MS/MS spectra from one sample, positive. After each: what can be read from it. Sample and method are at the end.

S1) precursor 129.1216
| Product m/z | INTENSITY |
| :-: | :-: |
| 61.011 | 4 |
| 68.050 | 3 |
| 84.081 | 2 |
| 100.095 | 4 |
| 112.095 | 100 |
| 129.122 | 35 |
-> Unknown. Retention 7.2 min. Collision energy 30.

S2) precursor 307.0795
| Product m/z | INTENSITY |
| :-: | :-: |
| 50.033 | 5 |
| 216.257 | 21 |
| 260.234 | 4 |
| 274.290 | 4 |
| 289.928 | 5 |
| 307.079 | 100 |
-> Unknown. Retention 7.2 min. Collision energy 30.

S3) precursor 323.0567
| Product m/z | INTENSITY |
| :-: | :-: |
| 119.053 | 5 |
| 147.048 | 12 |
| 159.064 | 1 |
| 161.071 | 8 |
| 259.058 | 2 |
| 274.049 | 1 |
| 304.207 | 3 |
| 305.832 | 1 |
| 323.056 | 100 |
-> Not annotated. Retention 7.2 min. Collision energy 30.

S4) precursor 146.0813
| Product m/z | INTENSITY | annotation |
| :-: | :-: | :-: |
| 55.055 | 20 | C4H7+ (C2H5NO3 lost) |
| 61.011 | 24 |  |
| 65.006 | 14 |  |
| 72.081 | 100 | C4H10N+ (C2H2O3 lost) |
| 82.065 | 30 | C5H8N+ (CH2O2 + H2O lost) |
| 87.027 | 17 |  |
| 98.060 | 15 | C5H8NO+ (CH4O2 lost) |
| 100.076 | 28 | C5H10NO+ (CH2O2 lost) |
| 101.042 | 22 |  |
| 112.112 | 28 |  |
-> Ion C6H12NO3+, likely [M+H]+ of C6H11NO3; structure open. Retention 7.2 min. Collision energy 30.

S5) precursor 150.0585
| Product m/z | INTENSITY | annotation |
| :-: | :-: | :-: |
| 56.050 | 71 | C3H6N+ (C2H6O2S lost) |
| 61.011 | 23 | C2H5S+ (C3H7NO2 lost) |
| 74.024 | 3 | C2H4NO2+ (C3H8S lost) |
| 74.060 | 6 | C3H8NO+ (C2H4OS lost) |
| 87.026 | 7 | C4H7S+ (CH5NO2 lost) |
| 102.055 | 25 | C4H8NO2+ (CH4S lost) |
| 104.053 | 100 | C4H10NS+ (CH2O2 lost) |
| 133.032 | 66 | C5H9O2S+ (NH3 lost) |
| 150.059 | 15 | C5H12NO2S+ precursor |
-> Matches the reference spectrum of Methionine. Formula C5H11NO2S, ion [M+H]+, structure CSCCC(N)C(=O)O. Retention 7.3 min. Collision energy 30.

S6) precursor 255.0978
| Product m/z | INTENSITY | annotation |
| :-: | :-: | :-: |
| 115.039 | 2 | C5H7O3+ (C6H8N2O2 lost) |
| 123.055 | 100 | C6H7N2O+ (C5H8O4 lost) |
| 133.050 | 4 | C5H9O4+ (piece *C1OC(CO)C(O)C1O) |
-> Putatively Nicotinamide riboside (C11H15N2O5, [M]+): NC(=O)c1ccc[n+](C2OC(CO)C(O)C2O)c1. Retention 7.3 min. Collision energy 30.

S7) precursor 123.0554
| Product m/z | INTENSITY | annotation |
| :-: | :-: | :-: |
| 78.034 | 2 | C5H4N+ (CH3NO lost) |
| 80.050 | 13 | C5H6N+ (HNCO lost) |
| 96.044 | 4 | C5H6NO+ (HCN lost) |
| 106.029 | 12 | C6H4NO+ (NH3 lost) |
| 123.055 | 100 | C6H7N2O+ precursor |
-> Composition C6H7N2O+; not identified further. Possibly formed in the source. Retention 7.3 min. Collision energy 30.

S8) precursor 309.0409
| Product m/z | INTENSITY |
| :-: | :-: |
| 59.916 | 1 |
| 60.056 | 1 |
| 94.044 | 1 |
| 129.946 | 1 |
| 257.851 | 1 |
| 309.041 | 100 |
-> Unassigned. Retention 7.3 min. Collision energy 30.

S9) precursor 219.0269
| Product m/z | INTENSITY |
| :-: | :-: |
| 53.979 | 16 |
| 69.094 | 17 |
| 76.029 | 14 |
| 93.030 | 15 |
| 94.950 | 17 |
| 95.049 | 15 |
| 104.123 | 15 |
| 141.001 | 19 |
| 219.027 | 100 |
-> Unknown. Retention 7.4 min. Collision energy 30.

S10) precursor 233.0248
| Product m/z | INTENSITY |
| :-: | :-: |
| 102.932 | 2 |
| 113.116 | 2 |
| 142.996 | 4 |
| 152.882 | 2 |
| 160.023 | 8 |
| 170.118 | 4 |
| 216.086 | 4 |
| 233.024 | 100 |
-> Unknown. Retention 7.4 min. Collision energy 30.

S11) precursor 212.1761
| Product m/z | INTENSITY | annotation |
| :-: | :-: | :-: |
| 70.065 | 17 | C4H8N+ (C7H14N2O lost) |
| 72.081 | 78 | C4H10N+ (C7H12N2O lost) |
| 110.097 | 24 | C7H12N+ (C4H10N2O lost) |
| 124.076 | 38 | C7H10NO+ (C4H12N2 lost) |
| 126.092 | 71 | C7H12NO+ (C4H10N2 lost) |
| 127.123 | 18 | C7H15N2+ (C4H7NO lost) |
| 141.102 | 15 | C7H13N2O+ (C4H9N lost) |
| 143.118 | 40 | C7H15N2O+ (C4H7N lost) |
| 195.150 | 31 | C11H19N2O+ (NH3 lost) |
| 212.176 | 100 | C11H22N3O+ precursor |
-> Ion C11H22N3O+, likely [M+H]+ of C11H21N3O; structure open. Retention 7.4 min. Collision energy 30.
Chance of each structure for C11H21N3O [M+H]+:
C#CCC(=O)NCCCNCCCCN (in silico) 14%
other 86%

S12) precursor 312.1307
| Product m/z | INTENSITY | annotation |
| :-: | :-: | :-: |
| 150.078 | 100 | C6H8N5+ (C6H10O5 lost) |
| 312.130 | 57 | C12H18N5O5+ precursor |
-> Ion C12H18N5O5+, likely [M+H]+ of C12H17N5O5; structure open. Retention 7.4 min. Collision energy 30.
Chance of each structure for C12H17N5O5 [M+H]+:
CNc1ncnc2c1ncn2C1OC(CO)C(O)C(O)C1O 15%
other 85%

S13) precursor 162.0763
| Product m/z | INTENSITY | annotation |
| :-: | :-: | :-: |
| 56.050 | 10 | C3H6N+ (C3H6O4 lost) |
| 84.045 | 100 | C4H6NO+ (C2H6O3 lost) |
| 102.055 | 7 | C4H8NO2+ (piece *CCC(N)C(=O)O) |
| 116.071 | 90 | C5H10NO2+ (CH2O2 lost) |
| 130.050 | 50 | C5H8NO3+ (CH4O lost) |
| 144.066 | 2 | C6H10NO3+ (H2O lost) |
| 145.050 | 15 | C6H9O4+ (NH3 lost) |
| 162.076 | 18 | C6H12NO4+ precursor |
-> [M+H]+ of Glutamic acid gamma methyl ester (C6H11NO4); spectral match. COC(=O)CCC(N)C(=O)O. Retention 7.4 min. Collision energy 30.

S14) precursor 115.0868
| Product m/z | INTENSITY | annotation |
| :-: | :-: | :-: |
| 55.018 | 3 |  |
| 55.055 | 70 | C4H7+ (CH4N2O lost) |
| 56.014 | 6 | C2H2NO+ (C3H9N lost) |
| 70.065 | 9 | C4H8N+ (CH3NO lost) |
| 72.081 | 56 | C4H10N+ (HNCO lost) |
| 73.040 | 6 | C2H5N2O+ (C3H6 lost) |
| 98.060 | 100 | C5H8NO+ (NH3 lost) |
| 115.087 | 33 | C5H11N2O+ precursor |
-> Composition C5H11N2O+; not identified further. Retention 7.5 min. Collision energy 30.

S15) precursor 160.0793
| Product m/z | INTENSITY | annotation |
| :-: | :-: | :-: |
| 61.011 | 15 | C2H5S+ (C5H9NO lost) |
| 65.006 | 20 | CH5OS+ (C6H9N lost) |
| 67.054 | 30 | C5H7+ (C2H7NOS lost) |
| 69.070 | 32 | C5H9+ (C2H5NOS lost) |
| 79.054 | 13 | C6H7+ (CH7NOS lost) |
| 95.049 | 19 | C6H7O+ (CH7NS lost) |
| 96.081 | 100 | C6H10N+ (CH4OS lost) |
| 114.037 | 16 | C5H8NS+ (C2H6O lost) |
| 115.058 | 17 | C6H11S+ (CH3NO lost) |
| 160.079 | 81 | C7H14NOS+ precursor |
-> Ion C7H14NOS+, likely [M+H]+ of C7H13NOS; structure open. Retention 7.5 min. Collision energy 30.
Chance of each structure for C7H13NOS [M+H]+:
6-methylsulfinylhexanenitrile, C[S+]([O-])CCCCCC#N 41%
6-(methylthio)hexanenitrile oxide, CSCCCCCC#[N+][O-] 9%
other 50%

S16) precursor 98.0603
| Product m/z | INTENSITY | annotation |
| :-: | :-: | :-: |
| 53.039 | 3 |  |
| 55.018 | 9 | C3H3O+ (C2H5N lost) |
| 55.055 | 100 | C4H7+ (HNCO lost) |
| 56.013 | 35 | C2H2NO+ (C3H6 lost) |
| 70.065 | 8 | C4H8N+ (CO lost) |
| 98.060 | 39 | C5H8NO+ precursor |
-> Composition C5H8NO+; not identified further. Possibly formed in the source. Retention 7.5 min. Collision energy 30.

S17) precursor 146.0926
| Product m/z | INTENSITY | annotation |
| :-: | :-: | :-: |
| 60.056 | 19 |  |
| 83.117 | 2 |  |
| 86.060 | 41 | C4H8NO+ (CH4N2O lost) |
| 87.044 | 59 | C4H7O2+ (piece *CCCC(=O)O) |
| 104.071 | 19 | C4H10NO2+ (CH2N2 lost) |
| 104.987 | 2 |  |
| 111.055 | 7 | C5H7N2O+ (H2O + NH3 lost) |
| 128.082 | 8 | C5H10N3O+ (H2O lost) |
| 129.066 | 2 | C5H9N2O2+ (NH3 lost) |
| 146.093 | 100 | C5H12N3O2+ precursor |
-> [M+H]+, C5H11N3O2, NC(N)=NCCCC(=O)O, 4-guanidinobutanoic acid [level 2]. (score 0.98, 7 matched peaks). Retention 7.5 min. Collision energy 30.

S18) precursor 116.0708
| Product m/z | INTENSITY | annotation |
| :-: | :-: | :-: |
| 70.065 | 100 | C4H8N+ (CH2O2 lost) |
| 116.071 | 26 | C5H10NO2+ precursor |
-> Composition C5H10NO2+; not identified further. Possibly formed in the source. Retention 7.6 min. Collision energy 30.

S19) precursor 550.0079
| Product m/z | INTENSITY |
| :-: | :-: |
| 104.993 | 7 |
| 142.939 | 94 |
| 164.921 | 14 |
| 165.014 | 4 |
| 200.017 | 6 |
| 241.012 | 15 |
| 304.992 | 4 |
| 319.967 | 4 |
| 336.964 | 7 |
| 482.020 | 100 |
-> Unknown. Retention 7.6 min. Collision energy 30.

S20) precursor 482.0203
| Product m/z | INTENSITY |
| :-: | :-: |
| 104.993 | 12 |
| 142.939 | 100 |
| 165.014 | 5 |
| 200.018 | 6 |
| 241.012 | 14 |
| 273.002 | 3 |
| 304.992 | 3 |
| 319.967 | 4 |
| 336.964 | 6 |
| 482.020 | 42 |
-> No confident match or formula. Retention 7.6 min. Collision energy 30.

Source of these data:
Species: Arabidopsis thaliana
MS platform: Thermo Q Exactive HF hybrid Orbitrap
Method: HILIC amide, positive mode
Material: plant tissue
Project: Arabidopsis Nit1 knockout metabolomics
